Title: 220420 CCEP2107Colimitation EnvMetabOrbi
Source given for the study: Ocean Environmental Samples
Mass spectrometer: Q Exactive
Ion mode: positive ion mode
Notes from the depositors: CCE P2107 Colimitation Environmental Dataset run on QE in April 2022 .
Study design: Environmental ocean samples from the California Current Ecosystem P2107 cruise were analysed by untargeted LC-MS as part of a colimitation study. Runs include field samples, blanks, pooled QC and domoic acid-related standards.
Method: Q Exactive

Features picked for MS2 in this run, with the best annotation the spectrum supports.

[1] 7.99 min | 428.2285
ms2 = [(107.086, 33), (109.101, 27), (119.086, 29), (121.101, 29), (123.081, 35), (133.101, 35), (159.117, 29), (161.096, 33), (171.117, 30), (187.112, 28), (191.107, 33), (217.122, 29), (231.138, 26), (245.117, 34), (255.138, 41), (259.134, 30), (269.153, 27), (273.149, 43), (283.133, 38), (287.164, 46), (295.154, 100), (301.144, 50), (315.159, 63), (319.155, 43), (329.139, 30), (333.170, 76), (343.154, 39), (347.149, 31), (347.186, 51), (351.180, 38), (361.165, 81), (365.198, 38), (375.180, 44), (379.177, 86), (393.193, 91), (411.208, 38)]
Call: Ion C21H34NO8+, likely [M+NH4]+ of C21H30O8; structure open.
Annotated peaks: 375.180 C21H27O6+ (loss of 2 H2O + NH3); 361.165 C20H25O6+ (loss of CH9NO2); 351.180 C19H27O6+ (loss of C2H7NO2); 347.186 C20H27O5+ (loss of CH7NO3); 347.149 C19H23O6+ (loss of C2H11NO2); 343.154 C20H23O5+ (loss of CH11NO3); 333.170 C19H25O5+ (loss of C2H9NO3); 329.139 C19H21O5+ (loss of C2H13NO3); 319.155 C18H23O5+; 315.159 C19H23O4+; 301.144 C18H21O4+; 295.154 C16H23O5+; 287.164 C18H23O3+; 283.133 C18H19O3+; 231.138 C15H19O2+; 217.122 C14H17O2+; 191.107 C12H15O2+; 187.112 C13H15O+; 171.117 C13H15+; 161.096 C11H13O+; 159.117 C12H15+; 133.101 C10H13+; 123.081 C8H11O+; 121.101 C9H13+; 119.086 C9H11+; 109.101 C8H13+; 107.086 C8H11+

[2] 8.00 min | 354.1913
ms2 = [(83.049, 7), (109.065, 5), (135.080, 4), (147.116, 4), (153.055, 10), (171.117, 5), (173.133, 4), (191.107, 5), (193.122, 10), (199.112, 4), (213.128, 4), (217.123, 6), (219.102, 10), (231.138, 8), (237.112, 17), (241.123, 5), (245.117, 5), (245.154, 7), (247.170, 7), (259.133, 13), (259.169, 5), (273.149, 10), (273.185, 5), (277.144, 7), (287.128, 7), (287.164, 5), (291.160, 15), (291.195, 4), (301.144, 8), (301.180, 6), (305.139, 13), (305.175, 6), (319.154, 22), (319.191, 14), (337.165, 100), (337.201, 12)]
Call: Ion C18H28NO6+, likely [M+NH4]+ of C18H24O6; structure open.
Annotated peaks: 337.165 C18H25O6+ (loss of NH3); 319.154 C18H23O5+ (loss of H2O + NH3); 305.139 C17H21O5+ (loss of CH7NO); 301.144 C18H21O4+ (loss of 2 H2O + NH3); 291.160 C17H23O4+ (loss of CH5NO2); 287.128 C17H19O4+ (loss of CH9NO2); 277.144 C16H21O4+ (loss of C2H7NO2); 273.149 C17H21O3+ (loss of CH7NO3); 259.169 C17H23O2+ (loss of CH5NO4); 259.133 C16H19O3+ (loss of C2H9NO3); 247.170 C16H23O2+; 245.154 C16H21O2+; 245.117 C15H17O3+; 241.123 C16H17O2+; 237.112 C13H17O4+; 231.138 C15H19O2+; 219.102 C13H15O3+; 217.123 C14H17O2+; 213.128 C15H17O+; 193.122 C12H17O2+; 191.107 C12H15O2+; 173.133 C13H17+; 171.117 C13H15+; 153.055 C8H9O3+; 147.116 C11H15+; 135.080 C9H11O+; 109.065 C7H9O+; 83.049 C5H7O+

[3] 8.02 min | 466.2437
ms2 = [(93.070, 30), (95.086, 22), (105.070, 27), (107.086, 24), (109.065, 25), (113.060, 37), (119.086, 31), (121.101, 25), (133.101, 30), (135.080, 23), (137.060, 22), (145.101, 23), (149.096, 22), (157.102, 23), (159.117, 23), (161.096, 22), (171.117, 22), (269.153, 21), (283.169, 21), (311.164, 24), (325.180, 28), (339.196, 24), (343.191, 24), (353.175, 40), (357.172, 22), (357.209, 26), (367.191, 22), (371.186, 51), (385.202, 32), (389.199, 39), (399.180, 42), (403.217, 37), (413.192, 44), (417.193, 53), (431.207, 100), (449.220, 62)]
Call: Ion C24H36NO8+, likely [M+NH4]+ of C24H32O8; structure open.
Annotated peaks: 431.207 C24H31O7+ (loss of H2O + NH3); 399.180 C23H27O6+ (loss of CH9NO2); 385.202 C23H29O5+ (loss of CH7NO3); 371.186 C22H27O5+ (loss of C2H9NO3); 367.191 C23H27O4+ (loss of CH9NO4); 353.175 C22H25O4+; 343.191 C21H27O4+; 339.196 C22H27O3+; 325.180 C21H25O3+; 283.169 C19H23O2+; 269.153 C18H21O2+; 171.117 C13H15+; 161.096 C11H13O+; 159.117 C12H15+; 157.102 C12H13+; 149.096 C10H13O+; 145.101 C11H13+; 137.060 C8H9O2+; 135.080 C9H11O+; 133.101 C10H13+; 121.101 C9H13+; 119.086 C9H11+; 113.060 C6H9O2+; 109.065 C7H9O+; 107.086 C8H11+; 105.070 C8H9+; 95.086 C7H11+; 93.070 C7H9+

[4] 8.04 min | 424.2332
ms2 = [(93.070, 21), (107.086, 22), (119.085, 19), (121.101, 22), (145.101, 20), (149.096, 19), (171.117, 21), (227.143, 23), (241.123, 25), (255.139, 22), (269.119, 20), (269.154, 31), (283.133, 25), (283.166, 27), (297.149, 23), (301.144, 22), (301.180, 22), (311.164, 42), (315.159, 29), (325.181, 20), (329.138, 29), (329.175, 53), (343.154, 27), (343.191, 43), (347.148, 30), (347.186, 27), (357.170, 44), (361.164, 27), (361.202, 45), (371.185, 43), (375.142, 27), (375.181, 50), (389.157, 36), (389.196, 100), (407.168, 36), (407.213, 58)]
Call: Ion C22H34NO7+, likely [M+NH4]+ of C22H30O7; structure open.
Annotated peaks: 389.196 C22H29O6+ (loss of H2O + NH3); 375.181 C21H27O6+ (loss of CH7NO); 371.185 C22H27O5+ (loss of 2 H2O + NH3); 361.202 C21H29O5+ (loss of CH5NO2); 357.170 C21H25O5+ (loss of CH9NO2); 347.186 C20H27O5+ (loss of C2H7NO2); 347.148 C19H23O6+ (loss of C3H11NO); 343.191 C21H27O4+ (loss of CH7NO3); 343.154 C20H23O5+ (loss of C2H11NO2); 329.175 C20H25O4+ (loss of C2H9NO3); 329.138 C19H21O5+ (loss of C3H13NO2); 325.181 C21H25O3+ (loss of CH9NO4); 315.159 C19H23O4+; 311.164 C20H23O3+; 301.180 C19H25O3+; 297.149 C19H21O3+; 227.143 C16H19O+; 171.117 C13H15+; 149.096 C10H13O+; 145.101 C11H13+; 121.101 C9H13+; 119.085 C9H11+; 107.086 C8H11+; 93.070 C7H9+

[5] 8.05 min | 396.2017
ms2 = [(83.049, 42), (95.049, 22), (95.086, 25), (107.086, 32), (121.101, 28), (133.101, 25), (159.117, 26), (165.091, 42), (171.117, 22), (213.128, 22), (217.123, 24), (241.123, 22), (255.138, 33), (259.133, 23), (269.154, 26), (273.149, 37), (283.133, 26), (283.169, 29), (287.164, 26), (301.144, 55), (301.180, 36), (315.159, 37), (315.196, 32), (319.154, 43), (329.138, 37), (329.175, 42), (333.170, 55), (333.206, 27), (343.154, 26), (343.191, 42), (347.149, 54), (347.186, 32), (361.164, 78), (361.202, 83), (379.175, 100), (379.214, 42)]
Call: Ion C20H30NO7+, likely [M+NH4]+ of C20H26O7; structure open.
Annotated peaks: 379.175 C20H27O7+ (loss of NH3); 347.149 C19H23O6+ (loss of CH7NO); 343.154 C20H23O5+ (loss of 2 H2O + NH3); 333.170 C19H25O5+ (loss of CH5NO2); 329.138 C19H21O5+ (loss of CH9NO2); 319.154 C18H23O5+ (loss of C2H7NO2); 315.159 C19H23O4+ (loss of CH7NO3); 301.180 C19H25O3+ (loss of CH5NO4); 301.144 C18H21O4+ (loss of C2H9NO3); 287.164 C18H23O3+; 283.169 C19H23O2+; 283.133 C18H19O3+; 273.149 C17H21O3+; 269.154 C18H21O2+; 259.133 C16H19O3+; 255.138 C17H19O2+; 217.123 C14H17O2+; 213.128 C15H17O+; 171.117 C13H15+; 165.091 C10H13O2+; 159.117 C12H15+; 133.101 C10H13+; 121.101 C9H13+; 107.086 C8H11+; 95.086 C7H11+; 95.049 C6H7O+; 83.049 C5H7O+

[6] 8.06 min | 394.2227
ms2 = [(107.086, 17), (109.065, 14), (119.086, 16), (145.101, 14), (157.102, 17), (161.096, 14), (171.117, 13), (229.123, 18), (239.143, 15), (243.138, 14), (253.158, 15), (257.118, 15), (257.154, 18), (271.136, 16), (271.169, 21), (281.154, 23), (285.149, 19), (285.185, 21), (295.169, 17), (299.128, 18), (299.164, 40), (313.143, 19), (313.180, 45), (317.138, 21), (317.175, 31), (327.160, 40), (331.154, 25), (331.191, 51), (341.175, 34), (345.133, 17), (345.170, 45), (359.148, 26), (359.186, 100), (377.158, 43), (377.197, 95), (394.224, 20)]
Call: Ion C21H32NO6+, likely [M+NH4]+ of C21H28O6; structure open.
Annotated peaks: 394.224 C21H32NO6+ precursor; 377.197 C21H29O6+ (loss of NH3); 359.186 C21H27O5+ (loss of H2O + NH3); 345.170 C20H25O5+ (loss of CH7NO); 341.175 C21H25O4+ (loss of 2 H2O + NH3); 331.191 C20H27O4+ (loss of CH5NO2); 331.154 C19H23O5+ (loss of C2H9NO); 327.160 C20H23O4+ (loss of CH9NO2); 317.175 C19H25O4+ (loss of C2H7NO2); 317.138 C18H21O5+ (loss of C3H11NO); 313.180 C20H25O3+ (loss of CH7NO3); 313.143 C19H21O4+ (loss of C2H11NO2); 299.164 C19H23O3+ (loss of C2H9NO3); 299.128 C18H19O4+ (loss of C3H13NO2); 295.169 C20H23O2+ (loss of CH9NO4); 285.185 C19H25O2+; 285.149 C18H21O3+; 281.154 C19H21O2+; 257.154 C17H21O2+; 253.158 C18H21O+; 243.138 C16H19O2+; 229.123 C15H17O2+; 171.117 C13H15+; 161.096 C11H13O+; 157.102 C12H13+; 145.101 C11H13+; 119.086 C9H11+; 109.065 C7H9O+; 107.086 C8H11+

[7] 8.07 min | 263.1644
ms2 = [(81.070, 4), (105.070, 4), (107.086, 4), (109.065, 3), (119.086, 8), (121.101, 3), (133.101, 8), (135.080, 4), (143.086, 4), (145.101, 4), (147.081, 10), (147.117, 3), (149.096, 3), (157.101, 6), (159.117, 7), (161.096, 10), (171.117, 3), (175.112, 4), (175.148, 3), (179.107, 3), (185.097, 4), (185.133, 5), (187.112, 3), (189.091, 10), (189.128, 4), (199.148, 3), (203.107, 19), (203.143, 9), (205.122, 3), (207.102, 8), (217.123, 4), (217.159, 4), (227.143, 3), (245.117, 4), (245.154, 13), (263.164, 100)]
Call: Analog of Damsin (C=C1C(=O)OC2C1CCC(C)C1CCC(=O)C12C); mass difference +14.0157, +CH2. So [M+H]+ of C16H22O3. Treat the relationship as a lead only.
Annotated peaks: 263.164 C16H23O3+ precursor; 245.154 C16H21O2+ (loss of H2O); 227.143 C16H19O+ (loss of 2 H2O); 217.159 C15H21O+ (loss of CH2O2); 205.122 C13H17O2+ (loss of C3H6O); 203.143 C14H19O+ (loss of C2H4O2); 203.107 C13H15O2+ (loss of C3H8O); 199.148 C15H19+ (loss of CH2O2 + H2O); 189.128 C13H17O+ (loss of C3H6O2); 189.091 C12H13O2+ (loss of C4H10O); 187.112 C13H15O+ (loss of C3H8O2); 185.133 C14H17+ (loss of C2H6O3); 185.097 C13H13O+ (loss of C3H10O2); 175.148 C13H19+ (loss of C3H4O3); 175.112 C12H15O+ (loss of C4H8O2); 171.117 C13H15+ (loss of C3H8O3); 161.096 C11H13O+; 159.117 C12H15+; 157.101 C12H13+; 149.096 C10H13O+; 147.117 C11H15+; 147.081 C10H11O+; 145.101 C11H13+; 143.086 C11H11+; 135.080 C9H11O+; 133.101 C10H13+; 121.101 C9H13+; 119.086 C9H11+; 109.065 C7H9O+; 107.086 C8H11+; 105.070 C8H9+; 81.070 C6H9+

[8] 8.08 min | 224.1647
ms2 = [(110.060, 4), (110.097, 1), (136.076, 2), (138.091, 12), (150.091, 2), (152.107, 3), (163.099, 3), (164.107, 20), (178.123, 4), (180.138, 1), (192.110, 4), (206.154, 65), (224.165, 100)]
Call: Ion C13H22NO2+, likely [M+H]+ of C13H21NO2; structure open.
Annotated peaks: 224.165 C13H22NO2+ precursor; 206.154 C13H20NO+ (loss of H2O); 178.123 C11H16NO+ (loss of C2H6O); 164.107 C10H14NO+ (loss of C3H8O); 152.107 C9H14NO+ (loss of C4H8O); 138.091 C8H12NO+ (loss of C5H10O); 110.060 C6H8NO+

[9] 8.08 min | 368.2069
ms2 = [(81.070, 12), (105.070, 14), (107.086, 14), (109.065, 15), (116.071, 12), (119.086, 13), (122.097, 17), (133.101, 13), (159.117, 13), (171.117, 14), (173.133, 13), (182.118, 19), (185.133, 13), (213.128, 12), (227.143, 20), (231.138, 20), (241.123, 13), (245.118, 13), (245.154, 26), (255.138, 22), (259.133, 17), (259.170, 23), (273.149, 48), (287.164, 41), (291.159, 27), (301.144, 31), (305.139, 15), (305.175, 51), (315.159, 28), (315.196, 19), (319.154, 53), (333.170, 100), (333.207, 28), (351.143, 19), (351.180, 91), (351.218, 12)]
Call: Ion formula C19H30NO6+; adduct and structure open.
Annotated peaks: 351.180 C19H27O6+ (loss of NH3); 333.170 C19H25O5+ (loss of H2O + NH3); 319.154 C18H23O5+ (loss of CH7NO); 315.159 C19H23O4+ (loss of 2 H2O + NH3); 305.175 C18H25O4+ (loss of CH5NO2); 305.139 C17H21O5+ (loss of C2H9NO); 301.144 C18H21O4+ (loss of CH9NO2); 291.159 C17H23O4+ (loss of C2H7NO2); 287.164 C18H23O3+ (loss of CH7NO3); 273.149 C17H21O3+ (loss of C2H9NO3); 259.170 C17H23O2+; 259.133 C16H19O3+; 255.138 C17H19O2+; 245.154 C16H21O2+; 241.123 C16H17O2+; 231.138 C15H19O2+; 227.143 C16H19O+; 185.133 C14H17+; 182.118 C10H16NO2+; 173.133 C13H17+; 171.117 C13H15+; 159.117 C12H15+; 133.101 C10H13+; 119.086 C9H11+; 109.065 C7H9O+; 107.086 C8H11+; 105.070 C8H9+; 81.070 C6H9+

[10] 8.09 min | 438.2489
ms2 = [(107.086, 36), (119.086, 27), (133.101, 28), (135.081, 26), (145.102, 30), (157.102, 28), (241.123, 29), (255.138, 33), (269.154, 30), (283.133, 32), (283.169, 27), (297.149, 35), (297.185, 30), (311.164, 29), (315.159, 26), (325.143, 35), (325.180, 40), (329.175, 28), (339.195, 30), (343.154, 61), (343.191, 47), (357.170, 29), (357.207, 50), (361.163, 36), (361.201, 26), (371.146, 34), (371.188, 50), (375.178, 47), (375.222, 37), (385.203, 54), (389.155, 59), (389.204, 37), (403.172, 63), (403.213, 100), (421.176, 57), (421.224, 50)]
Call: Ion C23H36NO7+, likely [M+NH4]+ of C23H32O7; structure open.
Annotated peaks: 403.213 C23H31O6+ (loss of H2O + NH3); 361.201 C21H29O5+ (loss of C2H7NO2); 357.207 C22H29O4+ (loss of CH7NO3); 357.170 C21H25O5+ (loss of C2H11NO2); 343.191 C21H27O4+ (loss of C2H9NO3); 343.154 C20H23O5+ (loss of C3H13NO2); 339.195 C22H27O3+ (loss of CH9NO4); 329.175 C20H25O4+; 325.180 C21H25O3+; 325.143 C20H21O4+; 311.164 C20H23O3+; 297.185 C20H25O2+; 157.102 C12H13+; 145.102 C11H13+; 135.081 C9H11O+; 133.101 C10H13+; 119.086 C9H11+; 107.086 C8H11+

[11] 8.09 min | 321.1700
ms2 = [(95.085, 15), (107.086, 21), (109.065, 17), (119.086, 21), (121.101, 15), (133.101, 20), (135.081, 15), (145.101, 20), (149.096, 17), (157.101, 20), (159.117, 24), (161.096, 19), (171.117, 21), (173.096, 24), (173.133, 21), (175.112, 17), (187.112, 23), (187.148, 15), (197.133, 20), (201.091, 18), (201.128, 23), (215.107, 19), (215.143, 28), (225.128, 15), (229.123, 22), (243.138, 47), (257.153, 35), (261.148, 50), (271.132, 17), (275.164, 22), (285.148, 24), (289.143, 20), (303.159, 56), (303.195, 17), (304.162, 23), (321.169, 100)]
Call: Ion formula C18H25O5+; adduct and structure open.
Annotated peaks: 321.169 C18H25O5+ precursor; 303.159 C18H23O4+ (loss of H2O); 289.143 C17H21O4+ (loss of CH4O); 285.148 C18H21O3+ (loss of 2 H2O); 275.164 C17H23O3+ (loss of CH2O2); 271.132 C17H19O3+ (loss of CH6O2); 261.148 C16H21O3+ (loss of C2H4O2); 257.153 C17H21O2+ (loss of CH2O2 + H2O); 243.138 C16H19O2+ (loss of C2H6O3); 229.123 C15H17O2+ (loss of C3H8O3); 225.128 C16H17O+ (loss of C2H8O4); 215.143 C15H19O+; 215.107 C14H15O2+; 201.128 C14H17O+; 201.091 C13H13O2+; 197.133 C15H17+; 187.148 C14H19+; 187.112 C13H15O+; 175.112 C12H15O+; 173.133 C13H17+; 173.096 C12H13O+; 171.117 C13H15+; 161.096 C11H13O+; 159.117 C12H15+; 157.101 C12H13+; 149.096 C10H13O+; 145.101 C11H13+; 135.081 C9H11O+; 133.101 C10H13+; 121.101 C9H13+; 119.086 C9H11+; 109.065 C7H9O+; 107.086 C8H11+; 95.085 C7H11+

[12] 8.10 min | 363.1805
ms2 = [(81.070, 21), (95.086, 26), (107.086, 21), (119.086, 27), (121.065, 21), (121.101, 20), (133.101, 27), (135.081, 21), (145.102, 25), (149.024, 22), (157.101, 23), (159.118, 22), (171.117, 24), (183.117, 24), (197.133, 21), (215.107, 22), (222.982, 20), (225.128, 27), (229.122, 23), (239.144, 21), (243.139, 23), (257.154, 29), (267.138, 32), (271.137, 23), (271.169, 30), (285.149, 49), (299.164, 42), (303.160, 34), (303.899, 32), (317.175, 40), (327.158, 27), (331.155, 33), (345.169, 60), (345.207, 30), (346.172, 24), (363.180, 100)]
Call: Ion formula C20H27O6+; adduct and structure open.
Annotated peaks: 363.180 C20H27O6+ precursor; 345.169 C20H25O5+ (loss of H2O); 331.155 C19H23O5+ (loss of CH4O); 317.175 C19H25O4+ (loss of CH2O2); 303.160 C18H23O4+ (loss of C2H4O2); 299.164 C19H23O3+ (loss of CH2O2 + H2O); 285.149 C18H21O3+ (loss of C2H6O3); 271.169 C18H23O2+ (loss of C2H4O4); 267.138 C18H19O2+ (loss of C2H8O4); 257.154 C17H21O2+; 243.139 C16H19O2+; 239.144 C17H19O+; 229.122 C15H17O2+; 225.128 C16H17O+; 215.107 C14H15O2+; 197.133 C15H17+; 183.117 C14H15+; 171.117 C13H15+; 159.118 C12H15+; 157.101 C12H13+; 149.024 C8H5O3+; 145.102 C11H13+; 135.081 C9H11O+; 133.101 C10H13+; 121.101 C9H13+; 121.065 C8H9O+; 119.086 C9H11+; 107.086 C8H11+; 95.086 C7H11+; 81.070 C6H9+

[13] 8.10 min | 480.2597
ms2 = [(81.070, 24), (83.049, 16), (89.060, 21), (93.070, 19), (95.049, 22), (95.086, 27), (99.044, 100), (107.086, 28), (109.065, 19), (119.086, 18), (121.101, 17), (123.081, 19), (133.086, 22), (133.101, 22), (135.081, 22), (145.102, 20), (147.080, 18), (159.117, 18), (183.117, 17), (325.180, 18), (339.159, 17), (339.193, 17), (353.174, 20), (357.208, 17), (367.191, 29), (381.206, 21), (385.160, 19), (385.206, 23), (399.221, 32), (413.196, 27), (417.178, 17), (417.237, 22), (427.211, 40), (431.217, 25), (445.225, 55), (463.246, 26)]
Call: Ion formula C25H38NO8+; adduct and structure open.
Annotated peaks: 427.211 C25H31O6+ (loss of 2 H2O + NH3); 417.237 C20H35NO8+•; 413.196 C24H29O6+ (loss of CH9NO2); 381.206 C24H29O4+ (loss of CH9NO4); 367.191 C23H27O4+; 353.174 C22H25O4+; 183.117 C14H15+; 159.117 C12H15+; 147.080 C10H11O+; 145.102 C11H13+; 135.081 C9H11O+; 133.101 C10H13+; 133.086 C6H13O3+; 123.081 C8H11O+; 121.101 C9H13+; 119.086 C9H11+; 109.065 C7H9O+; 107.086 C8H11+; 99.044 C5H7O2+; 95.086 C7H11+; 95.049 C6H7O+; 93.070 C7H9+; 89.060 C4H9O2+; 83.049 C5H7O+; 81.070 C6H9+

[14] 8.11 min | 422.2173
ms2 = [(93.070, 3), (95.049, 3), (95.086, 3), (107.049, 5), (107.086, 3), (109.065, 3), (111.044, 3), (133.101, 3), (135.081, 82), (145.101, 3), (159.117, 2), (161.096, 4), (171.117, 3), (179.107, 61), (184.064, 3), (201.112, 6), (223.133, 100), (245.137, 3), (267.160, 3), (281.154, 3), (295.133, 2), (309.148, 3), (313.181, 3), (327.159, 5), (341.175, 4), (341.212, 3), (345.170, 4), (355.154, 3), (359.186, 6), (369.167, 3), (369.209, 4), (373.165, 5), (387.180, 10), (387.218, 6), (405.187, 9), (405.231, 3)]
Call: Ion C22H32NO7+, likely [M+NH4]+ of C22H28O7; structure open.
Annotated peaks: 387.180 C22H27O6+ (loss of H2O + NH3); 373.165 C21H25O6+ (loss of CH7NO); 359.186 C21H27O5+ (loss of CH5NO2); 341.175 C21H25O4+ (loss of CH7NO3); 327.159 C20H23O4+ (loss of C2H9NO3); 223.133 C13H19O3+; 201.112 C10H17O4+; 179.107 C11H15O2+; 135.081 C9H11O+; 107.049 C7H7O+

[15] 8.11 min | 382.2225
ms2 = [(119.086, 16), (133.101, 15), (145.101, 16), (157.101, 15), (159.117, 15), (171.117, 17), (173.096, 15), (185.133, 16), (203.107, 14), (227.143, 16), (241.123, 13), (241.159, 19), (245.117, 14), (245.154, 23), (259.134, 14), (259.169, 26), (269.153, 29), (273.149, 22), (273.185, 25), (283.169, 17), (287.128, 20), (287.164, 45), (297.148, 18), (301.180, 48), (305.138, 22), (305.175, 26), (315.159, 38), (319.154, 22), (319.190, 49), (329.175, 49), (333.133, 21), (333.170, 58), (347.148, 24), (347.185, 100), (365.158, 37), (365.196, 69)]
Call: Ion C20H32NO6+, likely [M+NH4]+ of C20H28O6; structure open.
Annotated peaks: 365.196 C20H29O6+ (loss of NH3); 347.185 C20H27O5+ (loss of H2O + NH3); 333.170 C19H25O5+ (loss of CH7NO); 329.175 C20H25O4+ (loss of 2 H2O + NH3); 319.190 C19H27O4+ (loss of CH5NO2); 319.154 C18H23O5+ (loss of C2H9NO); 315.159 C19H23O4+ (loss of CH9NO2); 305.175 C18H25O4+ (loss of C2H7NO2); 305.138 C17H21O5+ (loss of C3H11NO); 301.180 C19H25O3+ (loss of CH7NO3); 297.148 C19H21O3+ (loss of CH11NO3); 287.164 C18H23O3+ (loss of C2H9NO3); 287.128 C17H19O4+ (loss of C3H13NO2); 283.169 C19H23O2+ (loss of CH9NO4); 273.185 C18H25O2+; 273.149 C17H21O3+; 269.153 C18H21O2+; 259.169 C17H23O2+; 245.154 C16H21O2+; 241.159 C17H21O+; 203.107 C13H15O2+; 185.133 C14H17+; 173.096 C12H13O+; 171.117 C13H15+; 159.117 C12H15+; 157.101 C12H13+; 145.101 C11H13+; 133.101 C10H13+; 119.086 C9H11+

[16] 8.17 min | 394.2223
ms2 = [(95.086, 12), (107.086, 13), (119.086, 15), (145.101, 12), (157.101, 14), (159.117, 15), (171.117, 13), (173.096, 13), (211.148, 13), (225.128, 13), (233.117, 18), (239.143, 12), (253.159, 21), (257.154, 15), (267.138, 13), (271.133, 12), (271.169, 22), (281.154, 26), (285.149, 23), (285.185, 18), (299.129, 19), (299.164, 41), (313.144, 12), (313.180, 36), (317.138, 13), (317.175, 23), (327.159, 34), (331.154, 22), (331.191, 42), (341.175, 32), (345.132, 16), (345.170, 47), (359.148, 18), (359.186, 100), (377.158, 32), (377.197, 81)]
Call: Ion C21H32NO6+, likely [M+NH4]+ of C21H28O6; structure open.
Annotated peaks: 377.197 C21H29O6+ (loss of NH3); 359.186 C21H27O5+ (loss of H2O + NH3); 345.170 C20H25O5+ (loss of CH7NO); 341.175 C21H25O4+ (loss of 2 H2O + NH3); 331.191 C20H27O4+ (loss of CH5NO2); 331.154 C19H23O5+ (loss of C2H9NO); 327.159 C20H23O4+ (loss of CH9NO2); 317.175 C19H25O4+ (loss of C2H7NO2); 317.138 C18H21O5+ (loss of C3H11NO); 313.180 C20H25O3+ (loss of CH7NO3); 313.144 C19H21O4+ (loss of C2H11NO2); 299.164 C19H23O3+ (loss of C2H9NO3); 299.129 C18H19O4+ (loss of C3H13NO2); 285.185 C19H25O2+; 285.149 C18H21O3+; 281.154 C19H21O2+; 271.169 C18H23O2+; 267.138 C18H19O2+; 257.154 C17H21O2+; 253.159 C18H21O+; 233.117 C14H17O3+; 211.148 C16H19+; 173.096 C12H13O+; 171.117 C13H15+; 159.117 C12H15+; 157.101 C12H13+; 145.101 C11H13+; 119.086 C9H11+; 107.086 C8H11+; 95.086 C7H11+

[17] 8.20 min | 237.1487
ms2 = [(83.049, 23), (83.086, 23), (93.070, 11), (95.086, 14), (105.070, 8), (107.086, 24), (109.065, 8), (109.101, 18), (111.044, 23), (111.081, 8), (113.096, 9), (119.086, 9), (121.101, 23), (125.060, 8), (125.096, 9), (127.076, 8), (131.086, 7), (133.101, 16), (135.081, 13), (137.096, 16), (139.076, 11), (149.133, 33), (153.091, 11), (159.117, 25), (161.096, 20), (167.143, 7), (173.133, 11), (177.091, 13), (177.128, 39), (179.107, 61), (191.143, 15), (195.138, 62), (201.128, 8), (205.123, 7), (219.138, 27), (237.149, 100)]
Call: Ion C14H21O3+, likely [M+H]+ of C14H20O3; structure open.
Annotated peaks: 237.149 C14H21O3+ precursor; 219.138 C14H19O2+ (loss of H2O); 205.123 C13H17O2+ (loss of CH4O); 201.128 C14H17O+ (loss of 2 H2O); 195.138 C12H19O2+ (loss of C2H2O); 191.143 C13H19O+ (loss of CH2O2); 179.107 C11H15O2+ (loss of C3H6O); 177.128 C12H17O+ (loss of C2H4O2); 177.091 C11H13O2+ (loss of C3H8O); 173.133 C13H17+ (loss of CH2O2 + H2O); 167.143 C11H19O+ (loss of C3H2O2); 161.096 C11H13O+ (loss of C3H8O2); 159.117 C12H15+ (loss of C2H6O3); 153.091 C9H13O2+ (loss of C5H8O); 149.133 C11H17+ (loss of C3H4O3); 139.076 C8H11O2+ (loss of C6H10O); 137.096 C9H13O+; 135.081 C9H11O+; 133.101 C10H13+; 131.086 C10H11+; 127.076 C7H11O2+; 125.096 C8H13O+; 125.060 C7H9O2+; 121.101 C9H13+; 119.086 C9H11+; 113.096 C7H13O+; 111.081 C7H11O+; 111.044 C6H7O2+; 109.101 C8H13+; 109.065 C7H9O+; 107.086 C8H11+; 105.070 C8H9+; 95.086 C7H11+; 93.070 C7H9+; 83.086 C6H11+; 83.049 C5H7O+

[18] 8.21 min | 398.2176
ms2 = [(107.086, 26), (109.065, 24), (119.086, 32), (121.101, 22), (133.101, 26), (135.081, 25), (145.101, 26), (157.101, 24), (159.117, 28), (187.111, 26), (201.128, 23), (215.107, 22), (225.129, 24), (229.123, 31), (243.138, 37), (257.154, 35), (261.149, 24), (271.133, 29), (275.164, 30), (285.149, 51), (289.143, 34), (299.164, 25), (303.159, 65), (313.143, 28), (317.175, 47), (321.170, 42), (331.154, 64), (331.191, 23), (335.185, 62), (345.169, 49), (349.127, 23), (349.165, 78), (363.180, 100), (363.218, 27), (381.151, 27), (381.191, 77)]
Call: Ion C20H32NO7+, likely [M+NH4]+ of C20H28O7; structure open.
Annotated peaks: 381.191 C20H29O7+ (loss of NH3); 363.180 C20H27O6+ (loss of H2O + NH3); 349.165 C19H25O6+ (loss of CH7NO); 345.169 C20H25O5+ (loss of 2 H2O + NH3); 335.185 C19H27O5+ (loss of CH5NO2); 331.154 C19H23O5+ (loss of CH9NO2); 321.170 C18H25O5+ (loss of C2H7NO2); 317.175 C19H25O4+ (loss of CH7NO3); 303.159 C18H23O4+ (loss of C2H9NO3); 299.164 C19H23O3+ (loss of CH9NO4); 289.143 C17H21O4+; 285.149 C18H21O3+; 275.164 C17H23O3+; 271.133 C17H19O3+; 261.149 C16H21O3+; 257.154 C17H21O2+; 215.107 C14H15O2+; 201.128 C14H17O+; 187.111 C13H15O+; 159.117 C12H15+; 157.101 C12H13+; 145.101 C11H13+; 135.081 C9H11O+; 133.101 C10H13+; 121.101 C9H13+; 119.086 C9H11+; 109.065 C7H9O+; 107.086 C8H11+
